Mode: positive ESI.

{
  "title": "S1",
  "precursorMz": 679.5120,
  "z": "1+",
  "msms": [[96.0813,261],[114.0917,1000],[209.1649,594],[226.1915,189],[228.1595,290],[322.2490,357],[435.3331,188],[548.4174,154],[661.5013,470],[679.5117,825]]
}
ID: Ion formula C36H67N6O6+; adduct and structure open. (p = 0.90). RT 4.7 min.
Assigned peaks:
  679.5117: precursor
  661.5013: C36H65N6O5+ (loss of H2O)
  548.4174: C30H54N5O4+
  435.3331: C24H43N4O3+
  228.1595: C12H22NO3+
  226.1915: C12H24N3O+
  209.1649: C12H21N2O+
  114.0917: C6H12NO+
  96.0813: C6H10N+

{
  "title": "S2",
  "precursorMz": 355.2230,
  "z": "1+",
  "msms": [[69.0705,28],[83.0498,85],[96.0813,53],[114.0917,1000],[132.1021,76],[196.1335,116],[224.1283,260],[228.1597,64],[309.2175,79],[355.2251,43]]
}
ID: Ion formula C18H31N2O5+; adduct and structure open. Class: Fatty Acyls. (p = 0.99). RT 4.9 min.
Assigned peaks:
  355.2251: precursor
  309.2175: C17H29N2O3+ (loss of CH2O2)
  228.1597: C12H22NO3+
  224.1283: C12H18NO3+
  196.1335: C11H18NO2+
  132.1021: C6H14NO2+
  114.0917: C6H12NO+
  96.0813: C6H10N+
  83.0498: C5H7O+

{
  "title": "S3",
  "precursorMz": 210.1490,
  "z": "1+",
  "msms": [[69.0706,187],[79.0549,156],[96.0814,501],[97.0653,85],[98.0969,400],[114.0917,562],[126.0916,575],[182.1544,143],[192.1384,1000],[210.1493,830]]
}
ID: Ion formula C12H20NO2+; adduct and structure open. May be an in-source fragment. (p = 1.00). RT 4.7 min.
Assigned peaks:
  210.1493: precursor
  192.1384: C12H18NO+ (loss of H2O)
  182.1544: C11H20NO+ (loss of CO)
  126.0916: C7H12NO+ (loss of C5H8O)
  114.0917: C6H12NO+ (loss of C6H8O)
  98.0969: C6H12N+
  97.0653: C6H9O+
  96.0814: C6H10N+
  79.0549: C6H7+
  69.0706: C5H9+

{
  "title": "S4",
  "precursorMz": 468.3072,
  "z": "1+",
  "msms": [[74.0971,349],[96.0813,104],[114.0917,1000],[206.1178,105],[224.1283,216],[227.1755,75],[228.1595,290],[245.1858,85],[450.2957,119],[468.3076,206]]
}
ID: Ion formula C24H42N3O6+; adduct and structure open. May be an in-source fragment. (p = 0.97). RT 4.6 min.
Assigned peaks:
  468.3076: precursor
  228.1595: C12H22NO3+
  227.1755: C12H23N2O2+
  224.1283: C12H18NO3+
  206.1178: C12H16NO2+
  114.0917: C6H12NO+
  96.0813: C6H10N+
  74.0971: C4H12N+

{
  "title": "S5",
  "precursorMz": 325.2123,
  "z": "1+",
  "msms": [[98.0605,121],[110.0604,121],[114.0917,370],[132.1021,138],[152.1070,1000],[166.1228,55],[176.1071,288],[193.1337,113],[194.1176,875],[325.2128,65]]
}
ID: Ion formula C17H29N2O4+; adduct and structure open. (p = 0.99). RT 4.5 min.
Assigned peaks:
  325.2128: precursor
  194.1176: C11H16NO2+
  193.1337: C11H17N2O+
  176.1071: C11H14NO+
  166.1228: C10H16NO+
  152.1070: C9H14NO+
  132.1021: C6H14NO2+
  114.0917: C6H12NO+
  110.0604: C6H8NO+
  98.0605: C5H8NO+

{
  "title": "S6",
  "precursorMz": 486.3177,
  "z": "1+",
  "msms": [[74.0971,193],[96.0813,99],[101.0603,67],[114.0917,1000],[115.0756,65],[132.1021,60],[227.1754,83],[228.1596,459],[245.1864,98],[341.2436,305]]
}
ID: Ion formula C24H44N3O7+; adduct and structure open. May be an in-source fragment. (p = 0.99). RT 4.7 min.
Assigned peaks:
  341.2436: C18H33N2O4+
  245.1864: C12H25N2O3+
  228.1596: C12H22NO3+
  227.1754: C12H23N2O2+
  132.1021: C6H14NO2+
  115.0756: C6H11O2+
  114.0917: C6H12NO+
  101.0603: C5H9O2+
  96.0813: C6H10N+
  74.0971: C4H12N+

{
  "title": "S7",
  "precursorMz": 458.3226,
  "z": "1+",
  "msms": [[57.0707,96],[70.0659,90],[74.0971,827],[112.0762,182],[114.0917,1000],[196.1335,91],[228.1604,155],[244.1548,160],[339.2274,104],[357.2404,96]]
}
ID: Ion C23H44N3O6+, likely [M+H]+ of C23H43N3O6; structure open. (p = 0.93). RT 4.6 min.
Assigned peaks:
  357.2404: C18H33N2O5+
  244.1548: C12H22NO4+
  228.1604: C12H22NO3+
  196.1335: C11H18NO2+
  114.0917: C6H12NO+
  112.0762: C6H10NO+
  74.0971: C4H12N+
  70.0659: C4H8N+
  57.0707: C4H9+

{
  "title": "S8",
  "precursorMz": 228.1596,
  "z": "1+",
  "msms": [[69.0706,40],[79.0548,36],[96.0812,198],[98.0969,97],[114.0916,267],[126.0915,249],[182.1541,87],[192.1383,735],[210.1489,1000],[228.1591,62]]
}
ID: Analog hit: swainsonine | OC1CN2CCCC(O)C2C1O | [M+H]+ | delta +54.0470 | +C4H6. So [M+H]+ of C12H21NO3. The formula is firmer than the structure. Co-elutes with S6, which gives this ion as a fragment: possibly formed in the source. RT 4.7 min.
Assigned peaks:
  228.1591: precursor
  210.1489: C12H20NO2+ (loss of H2O)
  192.1383: C12H18NO+ (loss of 2 H2O)
  182.1541: C11H20NO+ (loss of CH2O2)
  114.0916: C6H12NO+
  96.0812: C6H10N+
  79.0548: C6H7+
  69.0706: C5H9+

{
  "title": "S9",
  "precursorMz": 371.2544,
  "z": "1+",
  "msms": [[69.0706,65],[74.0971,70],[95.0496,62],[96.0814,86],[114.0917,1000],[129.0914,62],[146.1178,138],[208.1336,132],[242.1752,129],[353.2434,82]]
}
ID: Ion C19H35N2O5+, likely [M+H]+ of C19H34N2O5; structure open. (p = 0.88). RT 4.9 min.
Assigned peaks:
  242.1752: C13H24NO3+
  208.1336: C12H18NO2+
  146.1178: C7H16NO2+
  129.0914: C7H13O2+
  114.0917: C6H12NO+
  96.0814: C6H10N+
  95.0496: C6H7O+
  74.0971: C4H12N+
  69.0706: C5H9+

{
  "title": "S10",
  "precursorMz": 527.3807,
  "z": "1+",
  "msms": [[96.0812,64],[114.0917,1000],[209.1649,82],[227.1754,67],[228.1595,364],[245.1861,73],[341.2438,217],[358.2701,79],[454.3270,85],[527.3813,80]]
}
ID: Ion C27H51N4O6+, likely [M+H]+ of C27H50N4O6; structure open. (p = 0.98). RT 4.6 min.
Assigned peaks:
  527.3813: precursor
  358.2701: C18H36N3O4+
  341.2438: C18H33N2O4+
  245.1861: C12H25N2O3+
  228.1595: C12H22NO3+
  227.1754: C12H23N2O2+
  209.1649: C12H21N2O+
  114.0917: C6H12NO+
  96.0812: C6H10N+
Candidates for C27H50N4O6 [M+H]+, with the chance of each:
  CCC(=O)NCCCCCC(=O)NCCCCCC(=O)NCCCCCC(=O)NCCCCCC(=O)O (in silico), p=22%
  other, p=78%

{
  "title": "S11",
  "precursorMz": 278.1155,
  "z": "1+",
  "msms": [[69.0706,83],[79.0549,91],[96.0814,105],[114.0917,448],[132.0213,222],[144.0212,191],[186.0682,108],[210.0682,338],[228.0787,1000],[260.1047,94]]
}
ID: Formula only (level 4): C11H20NO5P, [M+H]+. RT 4.9 min.
Assigned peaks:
  260.1047: C11H19NO4P+ (loss of H2O)
  228.0787: C10H15NO3P+ (loss of CH6O2)
  114.0917: C6H12NO+
  96.0814: C6H10N+
  79.0549: C6H7+
  69.0706: C5H9+

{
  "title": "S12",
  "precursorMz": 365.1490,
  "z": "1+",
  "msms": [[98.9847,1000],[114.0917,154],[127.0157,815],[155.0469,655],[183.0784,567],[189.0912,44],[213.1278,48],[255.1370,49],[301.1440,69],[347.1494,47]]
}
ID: Ion formula C12H31O8P2+; adduct and structure open. (p = 1.00). RT 4.5 min.
Assigned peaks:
  255.1370: C10H24O5P+
  189.0912: C12H13O2+
  183.0784: C6H16O4P+
  155.0469: C4H12O4P+
  127.0157: C2H8O4P+
  98.9847: H4O4P+

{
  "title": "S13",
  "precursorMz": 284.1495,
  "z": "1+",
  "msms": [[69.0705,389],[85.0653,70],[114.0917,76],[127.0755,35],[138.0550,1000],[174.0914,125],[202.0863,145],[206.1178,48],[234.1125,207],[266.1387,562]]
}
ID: Ion formula C14H22NO5+; adduct and structure open. (p = 0.99). RT 4.9 min.
Assigned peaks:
  266.1387: C14H20NO4+ (loss of H2O)
  234.1125: C13H16NO3+ (loss of CH6O2)
  206.1178: C12H16NO2+ (loss of C2H6O3)
  202.0863: C12H12NO2+ (loss of C2H10O3)
  174.0914: C11H12NO+
  138.0550: C7H8NO2+
  114.0917: C6H12NO+
  85.0653: C5H9O+
  69.0705: C5H9+

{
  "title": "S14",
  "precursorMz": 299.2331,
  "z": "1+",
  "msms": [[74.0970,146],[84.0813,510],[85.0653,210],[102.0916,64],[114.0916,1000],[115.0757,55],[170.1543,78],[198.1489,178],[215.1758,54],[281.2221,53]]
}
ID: Ion C16H31N2O3+, likely [M+H]+ of C16H30N2O3; structure open. (p = 0.96). RT 4.6 min.
Assigned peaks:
  215.1758: C11H23N2O2+ (loss of C5H8O)
  198.1489: C11H20NO2+
  170.1543: C10H20NO+
  115.0757: C6H11O2+
  114.0916: C6H12NO+
  102.0916: C5H12NO+
  85.0653: C5H9O+
  84.0813: C5H10N+
  74.0970: C4H12N+

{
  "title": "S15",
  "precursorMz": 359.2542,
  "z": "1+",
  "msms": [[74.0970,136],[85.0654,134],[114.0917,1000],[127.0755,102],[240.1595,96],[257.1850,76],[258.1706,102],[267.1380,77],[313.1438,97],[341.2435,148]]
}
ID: Ion C18H35N2O5+, likely [M+H]+ of C18H34N2O5; structure open. (p = 0.94). RT 4.8 min.
Assigned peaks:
  258.1706: C13H24NO4+
  240.1595: C13H22NO3+
  127.0755: C7H11O2+
  114.0917: C6H12NO+
  85.0654: C5H9O+
  74.0970: C4H12N+

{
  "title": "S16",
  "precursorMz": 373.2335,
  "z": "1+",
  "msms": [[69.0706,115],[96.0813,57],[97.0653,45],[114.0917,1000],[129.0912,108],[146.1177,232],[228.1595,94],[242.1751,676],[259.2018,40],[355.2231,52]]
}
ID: Ion C18H33N2O6+, likely [M+H]+ of C18H32N2O6; structure open. (p = 1.00). RT 4.5 min.
Assigned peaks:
  355.2231: C18H31N2O5+ (loss of H2O)
  242.1751: C13H24NO3+
  228.1595: C12H22NO3+
  146.1177: C7H16NO2+
  129.0912: C7H13O2+
  114.0917: C6H12NO+
  97.0653: C6H9O+
  96.0813: C6H10N+
  69.0706: C5H9+
Candidates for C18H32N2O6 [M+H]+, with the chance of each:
  COC(=O)CCCCCNC(=O)CCCCCNC(=O)CCCC(=O)O (in silico), p=18%
  other, p=82%

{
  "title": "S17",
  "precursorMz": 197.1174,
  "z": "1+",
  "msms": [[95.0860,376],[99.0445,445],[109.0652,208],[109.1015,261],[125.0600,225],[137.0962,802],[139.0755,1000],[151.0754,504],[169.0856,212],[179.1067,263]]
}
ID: Ion formula C11H17O3+; adduct and structure open. (p = 0.99). RT 4.9 min.
Assigned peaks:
  179.1067: C11H15O2+ (loss of H2O)
  169.0856: C9H13O3+ (loss of C2H4)
  151.0754: C9H11O2+ (loss of C2H6O)
  139.0755: C8H11O2+ (loss of C3H6O)
  137.0962: C9H13O+ (loss of C2H4O2)
  125.0600: C7H9O2+ (loss of C4H8O)
  109.1015: C8H13+ (loss of C3H4O3)
  109.0652: C7H9O+ (loss of C4H8O2)
  99.0445: C5H7O2+ (loss of C6H10O)
  95.0860: C7H11+

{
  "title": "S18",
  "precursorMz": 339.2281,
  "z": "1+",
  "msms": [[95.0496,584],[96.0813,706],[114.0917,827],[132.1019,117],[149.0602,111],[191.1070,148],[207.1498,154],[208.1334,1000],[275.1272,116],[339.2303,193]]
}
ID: Ion formula C18H31N2O4+; adduct and structure open. (p = 0.99). RT 4.7 min.
Assigned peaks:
  339.2303: precursor
  208.1334: C12H18NO2+
  207.1498: C12H19N2O+
  191.1070: C12H15O2+
  149.0602: C9H9O2+
  132.1019: C6H14NO2+
  114.0917: C6H12NO+
  96.0813: C6H10N+
  95.0496: C6H7O+

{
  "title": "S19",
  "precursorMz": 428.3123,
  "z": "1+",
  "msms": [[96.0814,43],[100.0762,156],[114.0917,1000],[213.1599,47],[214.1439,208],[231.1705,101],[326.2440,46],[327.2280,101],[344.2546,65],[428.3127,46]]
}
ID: Ion C22H42N3O5+, likely [M+H]+ of C22H41N3O5; structure open. Class: Fatty Acyls. (p = 0.93). RT 4.9 min.
Assigned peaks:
  428.3127: precursor
  344.2546: C17H34N3O4+ (loss of C5H8O)
  327.2280: C17H31N2O4+
  326.2440: C17H32N3O3+
  231.1705: C11H23N2O3+
  214.1439: C11H20NO3+
  213.1599: C11H21N2O2+
  114.0917: C6H12NO+
  100.0762: C5H10NO+
  96.0814: C6H10N+

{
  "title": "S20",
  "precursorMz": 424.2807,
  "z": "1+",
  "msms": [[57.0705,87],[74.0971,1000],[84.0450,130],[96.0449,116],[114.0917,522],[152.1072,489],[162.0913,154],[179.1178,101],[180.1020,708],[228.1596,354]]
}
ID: Ion formula C22H38N3O5+; adduct and structure open. (p = 0.96). RT 4.6 min.
Assigned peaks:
  228.1596: C12H22NO3+
  180.1020: C10H14NO2+
  179.1178: C10H15N2O+
  162.0913: C10H12NO+
  152.1072: C9H14NO+
  114.0917: C6H12NO+
  96.0449: C5H6NO+
  84.0450: C4H6NO+
  74.0971: C4H12N+
  57.0705: C4H9+

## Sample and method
Source given for the study: environmental samples
MS platform: Q Exactive
Study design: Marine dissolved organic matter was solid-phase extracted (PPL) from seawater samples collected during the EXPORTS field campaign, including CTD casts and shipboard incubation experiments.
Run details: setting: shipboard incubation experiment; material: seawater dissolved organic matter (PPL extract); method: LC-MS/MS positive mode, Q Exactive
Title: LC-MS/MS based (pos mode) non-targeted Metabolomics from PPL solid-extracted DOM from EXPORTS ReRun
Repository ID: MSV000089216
